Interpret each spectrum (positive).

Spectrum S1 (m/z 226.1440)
    226.1440 | 17 [C12H20NO3+ precursor]
    180.1386 | 15 [C11H18NO+]
    151.1120 | 10 [C10H15O+]
    123.1171 | 29 [C9H15+]
    110.1048 | 8
    109.1014 | 100 [C8H13+]
    81.0701 | 12 [C6H9+]
    76.0396 | 36 [C2H6NO2+]
    69.0703 | 9 [C5H9+]
    67.0546 | 9 [C5H7+]
Interpretation: Ion formula C12H20NO3+; adduct and structure open. Class: Carboxylic acids and derivatives. Confidence 1.00. Retention time: 2.6 min.

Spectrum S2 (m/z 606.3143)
    314.2078 | 6 [C15H28N3O4+]
    294.1179 | 6
    293.1135 | 16 [C14H17N2O5+]
    265.1185 | 14 [C13H17N2O4+]
    216.1425 | 11
    215.1393 | 100 [C10H19N2O3+]
    169.1335 | 5 [C9H17N2O+]
    136.0762 | 26 [C8H10NO+]
    72.0811 | 13 [C4H10N+]
    70.0655 | 63 [C4H8N+]
Interpretation: Likely formula C29H43N5O9 ([M+H]+, ion C29H44N5O9+). Class: Polypeptides. Confidence 0.97. Retention time: 2.7 min.
Chance of each structure for C29H43N5O9 [M+H]+: CC(C)C(NC(=O)C1CCCN1C(=O)C(NC(=O)C(CCC(=O)O)NC(=O)C(N)Cc1ccc(O)cc1)C(C)C)C(=O)O (in silico), p=0.20; not listed, p=0.80

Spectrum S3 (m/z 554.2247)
    220.1052 | 24
    219.1018 | 100 [C13H15O3+]
    213.1243 | 7
    189.0915 | 12 [C12H13O2+]
    177.0547 | 9 [C10H9O3+]
    116.0708 | 14
    91.8893 | 13
    86.0965 | 17
    72.0810 | 8
    70.0655 | 20
Interpretation: Ion formula C26H36NO12+; adduct and structure open. Confidence 0.97. Retention time: 2.7 min.

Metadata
Species: Mus musculus
Mass spectrometer: Q Exactive
Preparation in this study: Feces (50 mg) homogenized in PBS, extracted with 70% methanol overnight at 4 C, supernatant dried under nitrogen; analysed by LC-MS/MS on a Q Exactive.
Treatment: mono-colonized with Paraprevotella xylaniphila
Material: feces
Study: Mono-Colonized GF Reporter Mice
Keywords: Germ-free, Mouse
Repository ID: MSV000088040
